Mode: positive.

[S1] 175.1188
strong (>30%): 175.1188 [C6H15N4O2+ (precursor)] 70.0654 [C4H8N+] 60.0560 116.0705 [C5H10NO2+ from *CCCC(N)C(=O)O]
medium (5-30%): 158.0923 [C6H12N3O2+ loss of NH3] 130.0974 [C5H12N3O+ loss of CH3NO] 112.0868 [C5H10N3+ loss of CH5NO2] 72.0810 [C4H10N+] 157.1083 [C6H13N4O+ loss of H2O]
weak (<5%): 115.0865 [C5H11N2O+ loss of CH4N2O] 114.1024 [C5H12N3+ loss of CH3NO2] 113.0706 [C5H9N2O+ loss of CH6N2O] 98.0600
Neutral formula C6H14N4O2 ([M+H]+); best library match Arginine, SMILES N=C(N)NCCCC(N)C(=O)O. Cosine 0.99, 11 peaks. Retention 0.6 min.

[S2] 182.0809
strong (>30%): 136.0757 [C8H10NO+ loss of CH2O2] 165.0546 [C9H9O3+ loss of NH3] 182.0811 [C9H12NO3+ (precursor)] 123.0440 [C7H7O2+ loss of C2H5NO]
medium (5-30%): 159.0130 119.0491 [C8H7O+ loss of CH5NO2] 147.0440 [C9H7O2+ loss of H2O + NH3] 164.0705 101.0597 138.0551 96.0444
weak (<5%): 91.0542 [C7H7+ loss of C2H5NO3] 87.0440 144.9972 112.9664 156.9971 130.9818 69.0337 139.9879 100.0470 137.0456 140.9943 110.0604 116.9661 83.0493 140.9613 147.0647 95.0491 [C6H7O+ loss of C3H5NO2] 118.9430 111.0443 70.0371 170.2165 56.0500
Level 3: C9H11NO3 | [M+H]+ | Tyrosine or isomer | NC(Cc1ccc(O)cc1)C(=O)O. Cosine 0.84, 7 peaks. Retention 0.7 min.

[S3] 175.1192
strong (>30%): 175.1189 [C6H15N4O2+ (precursor)] 70.0654 [C4H8N+] 116.0705 [C5H10NO2+ loss of CH5N3] 60.0561
medium (5-30%): 158.0924 [C6H12N3O2+ loss of NH3] 72.0810 [C4H10N+] 130.0974 [C5H12N3O+ loss of CH3NO] 129.0182 139.0024 129.1022 112.0868 [C5H10N3+ loss of CH5NO2] 69.0338 118.0860 111.0439 68.9973 111.0077 87.0441 157.1085 [C6H13N4O+ loss of H2O] 83.0491
weak (<5%): 157.0130 97.0284 95.0491 139.0387 85.0286 129.0548 129.1110 87.0079 114.1026 [C5H12N3+ loss of CH3NO2] 115.0861 67.0545 121.0286 93.0335 129.0742 133.1681 128.9508 75.9587
Formula C6H14N4O2, ion [M+H]+. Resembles Arginine (N=C(N)NCCCC(N)C(=O)O) but not peak for peak; possibly an isomer. (Organic acids and derivatives > Carboxylic acids and derivatives). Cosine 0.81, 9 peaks. Retention 0.8 min.

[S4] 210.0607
strong (>30%): 129.0182 [C5H5O4+ loss of CH7NO3] 157.0132 [C6H5O5+ loss of 2 H2O + NH3] 147.0288 [C5H7O5+ loss of CH5NO2]
medium (5-30%): 139.0025 175.0237 [C6H7O6+ loss of H2O + NH3] 111.0077 [C5H3O3+ loss of CH9NO4]
weak (<5%): 164.1070 68.9974 [C3HO2+] 193.0339 [C6H9O7+ loss of NH3] 129.0544 115.0027 [C4H3O4+ loss of C2H9NO3]
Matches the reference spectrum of Citric acid. Formula C6H8O7, ion [M+NH4]+, structure O=C(O)CC(O)(CC(=O)O)C(=O)O. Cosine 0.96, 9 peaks. Retention 0.8 min.

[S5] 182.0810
strong (>30%): 136.0757 [C8H10NO+ loss of CH2O2] 165.0546 [C9H9O3+ loss of NH3] 123.0440 [C7H7O2+ loss of C2H5NO]
medium (5-30%): 182.0811 [C9H12NO3+ (precursor)] 119.0491 [C8H7O+ loss of CH5NO2] 147.0439 [C9H7O2+ loss of H2O + NH3] 164.0705 111.0440 159.0131 91.0542 [C7H7+ loss of C2H5NO3]
weak (<5%): 87.0441 96.0444 95.0493 [C6H7O+ loss of C3H5NO2] 101.0598 81.0337 72.0812 138.0545 110.0600 137.0453 83.0491 121.0648 [C8H9O+ loss of CH3NO2] 130.9819 122.0599
Tyrosine, C9H11NO3, [M+H]+, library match (level 2). SMILES c1(CC(N)C(=O)O)ccc(O)cc1. Belongs to Organic acids and derivatives > Carboxylic acids and derivatives. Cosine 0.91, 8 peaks. Retention 0.9 min.

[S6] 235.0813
strong (>30%): 111.0440 [C6H7O2+] 129.0545 [C6H9O3+] 139.0390 [C7H7O3+ loss of C2H8O4] 83.0492 [C5H7O+] 217.0704 [C9H13O6+ loss of H2O]
medium (5-30%): 93.0335 [C6H5O+] 157.0494 [C7H9O4+ loss of C2H6O3] 95.0490 [C6H7O+] 69.0338 [C4H5O+] 121.0283 [C7H5O2+] 85.0285 [C4H5O2+] 67.0545 [C5H7+] 171.0651 [C8H11O4+ loss of CH2O2 + H2O] 147.0649 [C6H11O4+ loss of C3H4O3]
weak (<5%): 193.9300 153.0550 235.0817 [C9H15O7+ (precursor)] 175.0600 65.0389 55.0547 115.0390 113.0599 61.0287 87.0440 99.0445 81.0338 199.0589 192.9789 98.1294 73.0427
The ion is C9H15O7+. Retention 0.9 min.

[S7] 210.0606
strong (>30%): 129.0182 [C5H5O4+ loss of CH7NO3] 147.0288 [C5H7O5+ loss of CH5NO2] 157.0132 [C6H5O5+ loss of 2 H2O + NH3]
medium (5-30%): 139.0025 175.0236 [C6H7O6+ loss of H2O + NH3]
weak (<5%): 192.1017 111.0077 [C5H3O3+ loss of CH9NO4] 87.0441 193.0342 [C6H9O7+ loss of NH3] 192.0653 81.0337 68.9974 [C3HO2+] 129.0547 210.0577 89.0236 71.0493 136.0756 164.0700 150.0549 182.0805 193.0710 122.0597 110.0601
Neutral formula C6H8O7 ([M+NH4]+); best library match Citric acid, SMILES O=C(O)CC(O)(CC(=O)O)C(=O)O. Compound class: Organic acids and derivatives / Carboxylic acids and derivatives. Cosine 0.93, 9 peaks. Retention 0.9 min.

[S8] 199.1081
strong (>30%): 199.1082 [C9H15N2O3+ (precursor)] 163.0866 [C9H11N2O+ loss of 2 H2O] 181.0972 [C9H13N2O2+ loss of H2O] 121.0760 [C7H9N2+ loss of C2H6O3] 135.0914 [C8H11N2+ loss of CH2O2 + H2O]
medium (5-30%): 125.0709 [C6H9N2O+ loss of C3H6O2] 153.1021 [C8H13N2O+ loss of CH2O2] 137.0711 [C7H9N2O+ loss of C2H6O2] 70.0656 [C4H8N+] 151.0869 [C8H11N2O+ loss of CH4O2] 133.0763 [C8H9N2+ loss of CH6O3] 158.0034 106.9922 61.0289 [C2H5O2+] 125.0031 135.0813
weak (<5%): 109.0762 [C6H9N2+ loss of C3H6O3] 145.0757 [C9H9N2+ loss of 3 H2O] 116.9623 153.0664 139.0503 125.0623 74.0966 84.9600 135.0552 97.0074 171.1014 153.0911 141.0661 67.0546 121.1008 69.0700 186.7890 111.0437 176.0140
Ion C9H15N2O3+, likely [M+H]+ of C9H14N2O3; structure open. Retention 0.9 min.
Ranked candidates for C9H14N2O3 [M+H]+: 26% 2-Methyl-3-(2',3',4'-trihydroxybutyl)pyrazine, Cc1nccnc1CC(O)C(O)CO; 22% 4-(6-methylpyrazin-2-yl)butane-1,2,3-triol, Cc1cncc(CC(O)C(O)CO)n1; 52% not listed

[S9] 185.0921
strong (>30%): 185.0920 [C8H13N2O3+ (precursor)] 149.0708 [C8H9N2O+ loss of 2 H2O] 167.0815 [C8H11N2O2+ loss of H2O] 70.0654 [C4H8N+]
medium (5-30%): 84.9597 107.0602 [C6H7N2+ loss of C2H6O3] 121.0759 [C7H9N2+ loss of CH2O2 + H2O] 157.0970 [C7H13N2O2+ loss of CO] 114.9563 117.9796 116.9718 115.9639 119.0602 [C7H7N2+ loss of CH6O3] 123.0549 [C6H7N2O+ loss of C2H6O2] 60.0448 [C2H6NO+] 139.0861 [C7H11N2O+ loss of CH2O2] 161.9695 86.0599 [C4H8NO+ loss of C4H5NO2] 137.0707 [C7H9N2O+ loss of CH4O2] 125.9863 144.0653 [C6H10NO3+ loss of C2H3N] 102.9703
weak (<5%): 131.0603 [C8H7N2+ loss of 3 H2O] 143.9967 86.0963 [C5H12N+ loss of C3HNO3] 98.0599 [C5H8NO+ loss of C3H5NO2] 140.1429 132.9668 139.9874 125.0709 [C6H9N2O+ loss of C2H4O2] 95.0604 [C5H7N2+ loss of C3H6O3] 125.0599 84.0444 143.9588 98.9614 161.9450
The ion is C8H13N2O3+. Retention 1.0 min.

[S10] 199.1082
strong (>30%): 199.1081 [C9H15N2O3+ (precursor)] 163.0865 [C9H11N2O+ loss of 2 H2O] 181.0972 [C9H13N2O2+ loss of H2O] 121.0760 [C7H9N2+ loss of C2H6O3] 135.0914 [C8H11N2+ loss of CH2O2 + H2O]
medium (5-30%): 125.0709 [C6H9N2O+ loss of C3H6O2] 153.1020 [C8H13N2O+ loss of CH2O2] 137.0712 [C7H9N2O+ loss of C2H6O2] 151.0862 [C8H11N2O+ loss of CH4O2] 158.0028 70.0656 [C4H8N+] 106.9919 145.0757 [C9H9N2+ loss of 3 H2O] 133.0757 [C8H9N2+ loss of CH6O3] 125.0027 109.0763 [C6H9N2+ loss of C3H6O3] 135.0808
weak (<5%): 74.0965 [C4H12N+] 61.0289 116.9616 84.0447 171.1015 134.9728 176.0141 107.0855 153.0543 111.0442 78.9973 97.0654 69.0704 154.0864 63.0070 139.0499 137.0620
Ion C9H15N2O3+, likely [M+H]+ of C9H14N2O3; structure open. Class: Diazines. Retention 1.0 min.
Ranked candidates for C9H14N2O3 [M+H]+: 26% 2-Methyl-3-(2',3',4'-trihydroxybutyl)pyrazine, Cc1nccnc1CC(O)C(O)CO; 22% 4-(6-methylpyrazin-2-yl)butane-1,2,3-triol, Cc1cncc(CC(O)C(O)CO)n1; 52% not listed

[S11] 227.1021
strong (>30%): 70.0654 [C4H8N+ pyrrolinium (proline/pyrrolidine immonium)] 116.0706 [C5H10NO2+] 209.0921 [C10H13N2O3+ loss of H2O] 84.0445 [C4H6NO+ from *C1CCC(=O)N1] 181.0970 [C9H13N2O2+ loss of CH2O2] 227.1022 [C10H15N2O4+ (precursor)]
medium (5-30%): 110.0713 156.0769
weak (<5%): 210.0866 164.0822 86.0964 [C5H12N+] 113.9637 167.0805 208.9437 125.0706 [C6H9N2O+] 115.0502 98.0605 [C5H8NO+] 59.0895 58.0651
[M+H]+ of PyroGlu-Pro (C10H14N2O4); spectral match. O=C1CCC(C(=O)N2CCCC2C(=O)O)N1. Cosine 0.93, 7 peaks. Retention 1.1 min.

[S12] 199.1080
strong (>30%): 199.1080 [C9H15N2O3+ (precursor)] 163.0865 [C9H11N2O+ loss of 2 H2O] 181.0972 [C9H13N2O2+ loss of H2O] 121.0760 [C7H9N2+ loss of C2H6O3] 135.0914 [C8H11N2+ loss of CH2O2 + H2O]
medium (5-30%): 153.1022 [C8H13N2O+ loss of CH2O2] 137.0710 [C7H9N2O+ loss of C2H6O2] 125.0709 [C6H9N2O+ loss of C3H6O2] 133.0759 [C8H9N2+ loss of CH6O3] 145.0760 [C9H9N2+ loss of 3 H2O] 70.0653 [C4H8N+] 151.0865 [C8H11N2O+ loss of CH4O2] 106.9920 61.0289 [C2H5O2+] 109.0760 [C6H9N2+ loss of C3H6O3] 158.0025
weak (<5%): 125.0027 116.9620 171.1011 74.0969 153.0553 153.0911 153.0660 137.0609 167.0322 107.0854 97.0077 139.0500 108.0681 134.9724 100.0759 127.0868 171.1858 69.0701
Ion C9H15N2O3+, likely [M+H]+ of C9H14N2O3; structure open. Class: Diazines. Retention 1.1 min.
Ranked candidates for C9H14N2O3 [M+H]+: 26% 2-Methyl-3-(2',3',4'-trihydroxybutyl)pyrazine, Cc1nccnc1CC(O)C(O)CO; 22% 4-(6-methylpyrazin-2-yl)butane-1,2,3-triol, Cc1cncc(CC(O)C(O)CO)n1; 52% not listed

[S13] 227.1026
strong (>30%): 116.0706 [C5H10NO2+] 70.0654 [C4H8N+ pyrrolinium (proline/pyrrolidine immonium)] 84.0445 [C4H6NO+ from *C1CCC(=O)N1] 209.0922 [C10H13N2O3+ loss of H2O] 227.1023 [C10H15N2O4+ (precursor)] 181.0971 [C9H13N2O2+ loss of CH2O2]
weak (<5%): 110.0711 86.0963 [C5H12N+] 156.0766 149.0706 163.0749 125.0709 [C6H9N2O+] 98.0600 [C5H8NO+] 164.0811 210.0858 208.9446 93.0700 191.0822
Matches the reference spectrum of PyroGlu-Pro. Formula C10H14N2O4, ion [M+H]+, structure O=C1CCC(C(=O)N2CCCC2C(=O)O)N1. (Organic acids and derivatives > Carboxylic acids and derivatives). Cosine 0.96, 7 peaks. Retention 1.2 min.

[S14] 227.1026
strong (>30%): 116.0706 [C5H10NO2+] 70.0654 [C4H8N+ pyrrolinium (proline/pyrrolidine immonium)] 84.0445 [C4H6NO+ from *C1CCC(=O)N1] 209.0922 [C10H13N2O3+ loss of H2O] 227.1025 [C10H15N2O4+ (precursor)] 181.0971 [C9H13N2O2+ loss of CH2O2]
weak (<5%): 156.0767 149.0708 86.0966 [C5H12N+] 110.0714 115.0503 208.9444 113.9637 209.1127 56.0500 [C3H6N+]
[M+H]+, C10H14N2O4, O=C1CCC(C(=O)N2CCCC2C(=O)O)N1, PyroGlu-Pro [level 2]. Compound class: Organic acids and derivatives > Carboxylic acids and derivatives. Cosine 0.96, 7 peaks. Retention 1.3 min.

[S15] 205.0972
strong (>30%): 188.0705 [C11H10NO2+ loss of NH3] 146.0600 [C9H8NO+ loss of C2H5NO]
medium (5-30%): 163.9404 144.0807 [C10H10N+ loss of CH3NO2] 128.9506 205.0967 [C11H13N2O2+ (precursor)] 159.0917 [C10H11N2+ loss of CH2O2] 118.0652 [C8H8N+ loss of C3H5NO2]
weak (<5%): 132.0806 [C9H10N+ loss of C2H3NO2] 105.9349 170.0604 [C11H8NO+ loss of H2O + NH3] 135.9457 55.9349 181.9510 146.9612 123.9456 186.9564 81.0337 109.0286 142.0654 [C10H8N+ loss of CH5NO2] 120.0809 88.9682 141.9587 160.0751 [C10H10NO+ loss of CH3NO] 145.9300 187.0868 90.9478
Level 2: Tryptophan | C11H12N2O2 | [M+H]+ | NC(Cc1c[nH]c2ccccc12)C(=O)O The isomer O=C(O)CNCc1c[nH]c2ccccc12 fits about as well. (Indoles and derivatives). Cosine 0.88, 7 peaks. Retention 1.3 min.

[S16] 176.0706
strong (>30%): 176.0706 [C10H10NO2+ (precursor)]
medium (5-30%): 108.0443 [C6H6NO+ loss of C4H4O] 126.0549 [C6H8NO2+ loss of C4H2] 81.0336 [C5H5O+ loss of C5H5NO] 106.9920 148.0756 [C9H10NO+ loss of CO] 125.0024
weak (<5%): 158.0027 97.0074 158.0602 [C10H8NO+ loss of H2O] 133.0518 78.9971
The ion is C10H10NO2+. Retention 1.4 min.

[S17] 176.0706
strong (>30%): 176.0706 [C10H10NO2+ (precursor)]
medium (5-30%): 108.0444 [C6H6NO+ loss of C4H4O] 126.0549 [C6H8NO2+ loss of C4H2] 148.0757 [C9H10NO+ loss of CO] 125.0024
weak (<5%): 81.0336 [C5H5O+ loss of C5H5NO] 106.9919 158.0031 97.0074 130.0862 133.0519 146.0602 78.9971
The ion is C10H10NO2+. Retention 1.5 min.

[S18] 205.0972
strong (>30%): 188.0706 [C11H10NO2+ loss of NH3] 146.0600 [C9H8NO+ loss of C2H5NO]
medium (5-30%): 163.9403 144.0807 [C10H10N+ loss of CH3NO2] 128.9508 159.0918 [C10H11N2+ loss of CH2O2] 118.0651 [C8H8N+ loss of C3H5NO2]
weak (<5%): 205.0977 [C11H13N2O2+ (precursor)] 181.9507 105.9349 170.0600 [C11H8NO+ loss of H2O + NH3] 135.9455 55.9349 132.0807 [C9H10N+ loss of C2H3NO2] 146.9612 186.9563 123.9454 142.0652 [C10H8N+ loss of CH5NO2] 90.9478 145.9294 107.9506 88.9685
[M+H]+ of Tryptophan (C11H12N2O2); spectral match. NC(Cc1c[nH]c2ccccc12)C(=O)O Ambiguous: O=C(O)CNCc1c[nH]c2ccccc12 fits too. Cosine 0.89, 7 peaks. Retention 1.5 min.

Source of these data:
Species: Paenibacillus polymyxa
MS platform: Q Exactive
Material: spent coffee grounds
Method: C18 positive mode Q Exactive
Extract: methanol-water 4:1
Time: 0 days
Treatment: inoculated with Paenibacillus
Dataset: Paenibacillus in spent coffee grounds
